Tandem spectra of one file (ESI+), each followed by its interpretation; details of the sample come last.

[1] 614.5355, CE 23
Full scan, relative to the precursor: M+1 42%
strong (>30%): 425.3624 [C26H49O4+] 453.3940 [C28H53O4+] 397.3306 [C24H45O4+]
medium (5-30%): 102.1278 133.0863 481.4183 598.9888 160.9889 413.4002
Result: The ion is C36H72NO6+. Class: Glycerolipids. Confidence 1.00. Observed at 19.0 min.

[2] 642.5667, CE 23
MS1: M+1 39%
strong (>30%): 102.1277 453.3930 [C28H53O4+] 481.4254 [C30H57O4+] 425.3637 397.3314 [C24H45O4+]
medium (5-30%): 191.1061 [C12H15O2+] 135.0804 [C9H11O+] 74.8936 164.0159 250.8743
Result: The ion is C38H76NO6+. Class: Glycerolipids. Confidence 1.00. Observed at 19.1 min.

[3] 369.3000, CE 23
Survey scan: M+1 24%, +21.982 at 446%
strong (>30%): 369.2999 [precursor]
medium (5-30%): 127.1117 [C8H15O+] 57.0699 [C4H9+] 81.0698 [C6H9+]
weak (<5%): 99.0803 [C6H11O+] 109.1011 [C8H13+] 327.0787 145.1222 225.1849 155.1430 142.9636 285.1636 114.0880 284.9264 62.0151
Result: The ion is C22H41O4+. Class: Fatty Acyls. Confidence 1.00. Observed at 18.8 min.

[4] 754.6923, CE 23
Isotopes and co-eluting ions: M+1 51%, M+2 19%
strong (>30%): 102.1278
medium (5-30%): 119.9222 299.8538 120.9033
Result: The ion is C46H92NO6+. Confidence 0.93. Observed at 18.9 min.

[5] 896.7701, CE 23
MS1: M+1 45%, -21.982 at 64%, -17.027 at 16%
strong (>30%): 599.5023 [C39H67O4+]
medium (5-30%): 597.4843 601.5221 438.0553 783.3577 669.7794
weak (<5%): 168.9035 569.2087 656.6523 646.9815
Result: [M+NH4]+ of TG 54:6, C57H98O6 (rule-based lipid annotation). Observed at 19.0 min.

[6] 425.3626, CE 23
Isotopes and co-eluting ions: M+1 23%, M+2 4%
strong (>30%): 425.3623 [precursor]
medium (5-30%): 81.0698 [C6H9+] 155.1431 [C10H19O+] 57.0698 [C4H9+] 127.1116 [C8H15O+]
weak (<5%): 95.0854 [C7H11+] 71.0855 [C5H11+] 85.1010 [C6H13+] 183.1742 [C12H23O+] 99.0803 [C6H11O+] 137.1321 [C10H17+] 243.8392 52.0550 72.9597 156.9450 52.9195
Result: The ion is C26H49O4+. Possibly formed in the source. Confidence 1.00. Observed at 19.1 min.

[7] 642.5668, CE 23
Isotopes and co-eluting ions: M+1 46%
strong (>30%): 453.3941 [C28H53O4+] 102.1276 481.4247 [C30H57O4+] 425.3624 [C26H49O4+] 475.2465 397.3305 [C24H45O4+] 191.1068 [C12H15O2+]
medium (5-30%): 369.3001 [C22H41O4+] 137.1454 480.7625 264.9375 624.8909 84.0584 83.0829 146.8589 102.1234
Result: The ion is C38H76NO6+. Class: Glycerolipids. Confidence 1.00. Observed at 18.8 min.

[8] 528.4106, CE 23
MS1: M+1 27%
strong (>30%): 133.0861 [C6H13O3+] 89.0598 [C4H9O2+] 511.3847 [C26H55O9+ (NH3 lost)] 177.1121 [C8H17O4+] 266.1750 [C15H24NO3+]
medium (5-30%): 72.0521 159.1469 160.1816
Result: The ion is C26H58NO9+. Class: Organooxygen compounds. Confidence 0.99. Observed at 18.8 min.

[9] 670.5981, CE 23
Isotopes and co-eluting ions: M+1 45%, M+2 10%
strong (>30%): 102.1277 481.4262 [C30H57O4+] 509.4585 453.3944 [C28H53O4+] 425.3637
medium (5-30%): 397.3304 [C24H45O4+] 664.7285 197.1190 [C14H15N+•] 415.8897 526.3984 403.2565 144.0739 139.8353 257.8810 100.0575
Result: The ion is C40H80NO6+. Class: Glycerolipids. Confidence 0.99. Observed at 18.9 min.

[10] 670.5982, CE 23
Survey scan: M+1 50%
strong (>30%): 102.1276 481.4254 [C30H57O4+] 509.4548 [C32H61O4+] 425.3635 [C26H49O4+] 453.3933 [C28H53O4+]
medium (5-30%): 349.2961 509.1967 633.0992 170.9709 85.0776
Result: The ion is C40H80NO6+. Class: Glycerolipids. Confidence 0.99. Observed at 18.7 min.

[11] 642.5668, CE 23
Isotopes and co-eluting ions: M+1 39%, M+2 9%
strong (>30%): 453.3939 [C28H53O4+] 481.4249 [C30H57O4+] 425.3631 [C26H49O4+] 102.1278 397.3304 [C24H45O4+]
medium (5-30%): 135.0806 [C9H11O+] 191.1069 [C12H15O2+] 509.4076 475.2475 141.0320 531.6953 369.3008 [C22H41O4+] 159.9091 457.3658
Result: The ion is C38H76NO6+. Class: Glycerolipids. Confidence 1.00. Observed at 19.0 min.

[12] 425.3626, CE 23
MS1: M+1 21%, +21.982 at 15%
strong (>30%): 425.3622 [precursor]
medium (5-30%): 155.1430 [C10H19O+] 81.0698 [C6H9+] 71.0854 [C5H11+]
weak (<5%): 127.1117 [C8H15O+] 95.0855 [C7H11+] 57.0698 [C4H9+] 183.1738 [C12H23O+] 85.1011 [C6H13+] 109.1008 [C8H13+] 137.1324 [C10H17+] 67.0541 [C5H7+] 106.0575 113.9527 283.1675 122.0340 328.8632
Result: The ion is C26H49O4+. Possibly formed in the source. Confidence 1.00. Observed at 18.8 min.

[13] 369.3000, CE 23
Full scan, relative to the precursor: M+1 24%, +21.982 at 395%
strong (>30%): 369.2999 [precursor]
medium (5-30%): 127.1117 [C8H15O+] 57.0699 [C4H9+] 81.0699 [C6H9+]
weak (<5%): 99.0803 [C6H11O+] 109.1012 [C8H13+] 327.0772 155.1434 [C10H19O+] 71.0855 90.0948 106.9110
Result: The ion is C22H41O4+. Class: Fatty Acyls. Possibly formed in the source. Confidence 1.00. Observed at 19.0 min.

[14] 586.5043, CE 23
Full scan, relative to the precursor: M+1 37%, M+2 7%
strong (>30%): 397.3312 [C24H45O4+] 425.3626 [C26H49O4+] 133.0859
medium (5-30%): 89.0597 569.4276 177.1117 369.2973 127.1114 [C8H15O+] 297.9136 221.1378 221.9380 243.2304 183.9451 406.0809 169.1296 173.0051 276.2899 145.0479
Result: Tentative composition C34H68NO6+. Observed at 18.8 min.

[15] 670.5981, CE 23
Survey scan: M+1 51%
strong (>30%): 102.1276 509.4562 [C32H61O4+] 481.4248 [C30H57O4+]
medium (5-30%): 453.3935 [C28H53O4+] 133.8957 211.7498 303.8263 183.8174 99.9525
Result: The ion is C40H80NO6+. Class: Glycerolipids. Confidence 0.99. Observed at 19.1 min.

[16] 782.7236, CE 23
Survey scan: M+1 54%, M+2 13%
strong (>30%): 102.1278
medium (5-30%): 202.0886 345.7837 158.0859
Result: The ion is C48H96NO6+. Confidence 0.93. Observed at 18.8 min.

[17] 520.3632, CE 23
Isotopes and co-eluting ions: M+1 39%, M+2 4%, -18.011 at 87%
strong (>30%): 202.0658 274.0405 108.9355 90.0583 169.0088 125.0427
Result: No confident match or formula. Observed at 19.0 min.

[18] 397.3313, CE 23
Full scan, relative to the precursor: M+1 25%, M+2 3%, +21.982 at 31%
strong (>30%): 397.3309 [precursor]
medium (5-30%): 127.1116 [C8H15O+] 155.1430 [C10H19O+] 57.0699 [C4H9+] 81.0698 [C6H9+]
weak (<5%): 71.0855 [C5H11+] 99.0804 [C6H11O+] 85.1011 [C6H13+] 95.0855 [C7H11+] 137.1321 [C10H17+] 109.1013 [C8H13+] 379.3399 145.1222 [C8H17O2+] 134.1173 116.1068 273.0427 103.8633 380.9581 312.8388
Result: The ion is C24H45O4+. Class: Fatty Acyls. Possibly formed in the source. Confidence 0.99. Observed at 18.8 min.

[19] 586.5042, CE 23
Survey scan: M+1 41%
strong (>30%): 397.3311 [C24H45O4+] 425.3622 [C26H49O4+] 133.0859
medium (5-30%): 89.0597 569.4258 369.3007 [C22H41O4+] 177.1120 246.8691 98.1048 253.2804 243.2314 [C15H31O2+] 164.0851 415.2536
Result: Tentative composition C34H68NO6+. Observed at 19.0 min.

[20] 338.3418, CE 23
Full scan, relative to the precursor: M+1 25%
strong (>30%): 338.3417 [precursor]
medium (5-30%): 321.3154 [C22H41O+ (NH3 lost)] 303.3048 [C22H39+ (H2O + NH3 lost)]
weak (<5%): 97.1010 [C7H13+] 114.0912 [C6H12NO+] 212.2005 [C13H26NO+] 83.0855 [C6H11+] 198.1854 [C12H24NO+] 149.1327 [C11H17+] 95.0855 [C7H11+] 128.1067 [C7H14NO+] 81.0700 [C6H9+] 177.1629 [C13H21+]
Result: C22H44NO+; most likely C22H43NO as [M+H]+. No structure assigned. Class: Fatty Acyls. Confidence 0.95. Observed at 18.9 min.

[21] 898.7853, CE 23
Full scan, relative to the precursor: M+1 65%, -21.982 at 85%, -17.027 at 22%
strong (>30%): 601.5173 [C39H69O4+] 599.5020 [C39H67O4+]
medium (5-30%): 603.5344 [C39H71O4+] 600.5075 202.0886 368.9871 292.2779 263.2370 [C18H31O+] 587.3913 186.9378 184.8542
Result: Lipid: TG 54:5 (C57H100O6, [M+NH4]+). Observed at 18.7 min.

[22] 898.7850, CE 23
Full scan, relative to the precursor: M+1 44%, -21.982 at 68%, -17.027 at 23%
strong (>30%): 601.5173 [C39H69O4+] 599.5027 [C39H67O4+]
medium (5-30%): 600.5069 263.2368 [C18H31O+] 603.5316 756.7798 881.7607 [C57H101O6+ (NH3 lost)] 265.2529 [C18H33O+] 470.5673 174.0050 142.8330 104.9798 103.9133
Result: Lipid: TG 54:5 (C57H100O6, [M+NH4]+). Observed at 18.9 min.

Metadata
Source: Homo sapiens
Instrument: Thermo Orbitrap Exploris 240
Strain: HFF-hTERT fibroblasts
Time: 72 hours post infection
Treatment: HCMV infection (TB40/E-GFP)
Material: cultured fibroblast cells
Sample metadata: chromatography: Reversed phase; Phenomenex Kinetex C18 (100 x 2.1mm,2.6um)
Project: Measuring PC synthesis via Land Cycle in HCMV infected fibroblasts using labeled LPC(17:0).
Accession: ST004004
